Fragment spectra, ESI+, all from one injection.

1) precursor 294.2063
- 161.096[37] "C11H13O+"
- 165.055[17] "C9H9O3+"
- 175.112[9] "C12H15O+"
- 179.107[8] "C11H15O2+"
- 203.107[42]
- 219.138[3]
- 220.141[8]
- 221.117[100] "C13H17O3+ (C4H11N lost)"
- 235.196[3]
- 238.116[2]
- 277.180[3]
Ion formula C17H28NO3+; adduct and structure open. Class: Benzene and substituted derivatives. Confidence 1.00. RT = 627 s

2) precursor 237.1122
- 83.051[7]
- 111.044[35] "C6H7O2+"
- 111.081[10] "C7H11O+"
- 125.024[8] "C6H5O3+"
- 125.060[12] "C7H9O2+"
- 135.044[8] "C8H7O2+"
- 139.039[5] "C7H7O3+ (C6H10O lost)"
- 153.055[42] "C8H9O3+ (C5H8O lost)"
- 163.039[12] "C9H7O3+ (C4H10O lost)"
- 163.112[7] "C11H15O+ (C2H2O3 lost)"
- 177.091[5] "C11H13O2+ (C2H4O2 lost)"
- 181.050[71] "C9H9O4+ (C4H8 lost)"
- 181.122[10] "C11H17O2+ (C2O2 lost)"
- 191.107[24] "C12H15O2+ (CH2O2 lost)"
- 195.102[16] "C11H15O3+ (C2H2O lost)"
- 209.117[100] "C12H17O3+ (CO lost)"
- 219.102[15] "C13H15O3+ (H2O lost)"
- 237.112[69] "precursor"
Ion formula C13H17O4+; adduct and structure open. Confidence 0.99. RT = 602 s

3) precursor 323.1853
- 109.065[4]
- 109.102[3]
- 111.081[3]
- 115.039[9] "C5H7O3+"
- 179.107[8] "C11H15O2+"
- 189.091[9] "C12H13O2+"
- 189.127[3]
- 207.102[100] "C12H15O3+"
- 231.138[4]
- 235.097[83] "C13H15O4+ (C5H12O lost)"
- 239.127[4]
- 263.140[3]
- 263.166[5] "C16H23O3+ (C2H4O2 lost)"
- 267.122[12]
- 279.194[17]
- 287.163[4]
- 291.161[5] "C17H23O4+ (CH4O lost)"
- 305.173[5]
Ion C18H27O5+, likely [M+H]+ of C18H26O5; structure open. Confidence 0.87. RT = 613 s

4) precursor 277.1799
- 85.028[2]
- 95.085[2]
- 157.101[3]
- 159.117[3]
- 161.096[14] "C11H13O+"
- 165.054[5] "C9H9O3+"
- 173.132[2]
- 175.112[4]
- 177.127[3]
- 179.107[17] "C11H15O2+ (C6H10O lost)"
- 203.107[12] "C13H15O2+ (C4H10O lost)"
- 217.159[5] "C15H21O+ (C2H4O2 lost)"
- 219.138[3]
- 221.117[10] "C13H17O3+ (C4H8 lost)"
- 235.169[100] "C15H23O2+ (C2H2O lost)"
- 245.153[4] "C16H21O2+ (CH4O lost)"
- 259.206[2]
- 277.180[89] "precursor"
Ion formula C17H25O3+; adduct and structure open. Confidence 1.00. RT = 628 s.
Ranked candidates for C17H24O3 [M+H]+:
  CC(=O)OC=C1C=C(C(C)(C)C)C(=O)C(C(C)(C)C)=C1 (26%)
  (3,6-ditert-butyl-2-formylphenyl) acetate, CC(=O)Oc1c(C(C)(C)C)ccc(C(C)(C)C)c1C=O (3%)
  other (71%)

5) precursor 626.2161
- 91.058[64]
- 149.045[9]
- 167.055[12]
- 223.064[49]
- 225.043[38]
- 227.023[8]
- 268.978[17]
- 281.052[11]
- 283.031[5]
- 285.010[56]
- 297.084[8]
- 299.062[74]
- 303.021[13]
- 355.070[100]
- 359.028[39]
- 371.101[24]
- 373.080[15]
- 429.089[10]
Unassigned. RT = 629 s

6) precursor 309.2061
- 89.060[12]
- 107.086[15] "C8H11+"
- 109.102[14] "C8H13+"
- 115.039[43] "C5H7O3+"
- 119.086[14] "C9H11+"
- 121.101[14] "C9H13+"
- 133.102[18] "C10H13+"
- 147.117[13] "C11H15+"
- 171.117[15]
- 175.112[21] "C12H15O+"
- 193.122[100] "C12H17O2+"
- 217.123[12]
- 221.116[34]
- 231.138[17] "C15H19O2+ (C3H10O2 lost)"
- 235.112[12]
- 249.128[16]
- 253.143[25]
- 277.180[37] "C17H25O3+ (CH4O lost)"
Ion formula C18H29O4+; adduct and structure open. Confidence 0.99. RT = 609 s

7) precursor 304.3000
- 91.055[52] "C7H7+"
- 212.237[29] "C14H30N+ (C7H8 lost)"
- 304.300[100] "precursor"
Benzododecinium, CCCCCCCCCCCC[N+](C)(C)Cc1ccccc1 or a close isomer (C21H38N, [M]+). Class: Benzene and substituted derivatives. Confidence 0.97. RT = 601 s.
Ranked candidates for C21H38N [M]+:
  Benzododecinium, CCCCCCCCCCCC[N+](C)(C)Cc1ccccc1 (97%)
  other (3%)

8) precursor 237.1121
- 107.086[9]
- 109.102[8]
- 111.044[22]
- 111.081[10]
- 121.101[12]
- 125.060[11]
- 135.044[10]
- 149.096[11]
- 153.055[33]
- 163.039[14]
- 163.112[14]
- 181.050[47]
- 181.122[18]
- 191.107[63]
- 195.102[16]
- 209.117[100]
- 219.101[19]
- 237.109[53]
No annotation. RT = 609 s

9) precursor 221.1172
- 85.029[100] "C4H5O2+"
- 105.070[5] "C8H9+"
- 119.086[11] "C9H11+"
- 133.101[20] "C10H13+ (C3H4O3 lost)"
- 137.060[18] "C8H9O2+ (C5H8O lost)"
- 137.096[7] "C9H13O+ (C4H4O2 lost)"
- 147.117[12] "C11H15+ (C2H2O3 lost)"
- 160.088[13] "C11H12O+•"
- 161.096[30] "C11H13O+ (C2H4O2 lost)"
- 161.133[7]
- 165.055[22] "C9H9O3+ (C4H8 lost)"
- 165.091[7] "C10H13O2+ (C3H4O lost)"
- 175.112[67] "C12H15O+ (CH2O2 lost)"
- 179.107[6] "C11H15O2+ (C2H2O lost)"
- 188.083[6]
- 193.122[11] "C12H17O2+ (CO lost)"
- 203.107[12] "C13H15O2+ (H2O lost)"
- 221.116[66] "precursor"
Ion formula C13H17O3+; adduct and structure open. Confidence 1.00. RT = 617 s

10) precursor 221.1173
- 83.086[2] "C6H11+"
- 95.050[2] "C6H7O+"
- 111.044[3] "C6H7O2+"
- 125.060[7] "C7H9O2+ (C6H8O lost)"
- 133.101[4] "C10H13+ (C3H4O3 lost)"
- 137.060[38] "C8H9O2+ (C5H8O lost)"
- 147.117[2] "C11H15+ (C2H2O3 lost)"
- 151.075[2] "C9H11O2+ (C4H6O lost)"
- 151.112[8] "C10H15O+ (C3H2O2 lost)"
- 161.096[7] "C11H13O+ (C2H4O2 lost)"
- 163.075[2] "C10H11O2+ (C3H6O lost)"
- 165.055[37] "C9H9O3+ (C4H8 lost)"
- 165.091[2] "C10H13O2+ (C3H4O lost)"
- 175.112[7] "C12H15O+ (CH2O2 lost)"
- 179.107[4] "C11H15O2+ (C2H2O lost)"
- 193.122[25] "C12H17O2+ (CO lost)"
- 203.107[2] "C13H15O2+ (H2O lost)"
- 221.117[100] "precursor"
Ion formula C13H17O3+; adduct and structure open. Confidence 1.00. RT = 610 s

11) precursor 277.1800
- 89.060[27]
- 119.086[6] "C9H11+"
- 147.044[70] "C9H7O2+"
- 151.097[7]
- 157.101[9] "C12H13+"
- 161.096[7] "C11H13O+"
- 165.055[100] "C9H9O3+"
- 171.117[6] "C13H15+"
- 175.112[6] "C12H15O+"
- 203.107[25] "C13H15O2+ (C4H10O lost)"
- 203.144[6] "C14H19O+ (C3H6O2 lost)"
- 217.122[13] "C14H17O2+ (C3H8O lost)"
- 217.158[10] "C15H21O+ (C2H4O2 lost)"
- 221.117[54] "C13H17O3+ (C4H8 lost)"
- 245.117[8]
- 245.154[10] "C16H21O2+ (CH4O lost)"
- 259.170[12] "C17H23O2+ (H2O lost)"
- 277.181[13] "precursor"
Ion formula C17H25O3+; adduct and structure open. Confidence 1.00. RT = 601 s

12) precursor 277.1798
- 85.029[100] "C4H5O2+"
- 107.086[5] "C8H11+"
- 133.101[8] "C10H13+"
- 147.117[6] "C11H15+"
- 157.102[5] "C12H13+"
- 161.096[13] "C11H13O+"
- 161.133[7] "C12H17+"
- 165.055[7] "C9H9O3+"
- 175.112[39] "C12H15O+"
- 179.107[11] "C11H15O2+ (C6H10O lost)"
- 193.123[5] "C12H17O2+ (C5H8O lost)"
- 203.107[13] "C13H15O2+ (C4H10O lost)"
- 217.159[6] "C15H21O+ (C2H4O2 lost)"
- 221.117[53] "C13H17O3+ (C4H8 lost)"
- 236.173[15]
- 245.153[5] "C16H21O2+ (CH4O lost)"
- 249.185[21] "C16H25O2+ (CO lost)"
- 277.181[18] "precursor"
Ion formula C17H25O3+; adduct and structure open. Confidence 0.99. RT = 616 s

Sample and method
Source given for the study: environmental samples
Mass spectrometer: Q Exactive
Study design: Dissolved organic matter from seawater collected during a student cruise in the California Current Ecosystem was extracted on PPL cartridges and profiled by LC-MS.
Extract: solid-phase extraction, PPL cartridge
Setting: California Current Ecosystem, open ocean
Material: seawater dissolved organic matter
Title: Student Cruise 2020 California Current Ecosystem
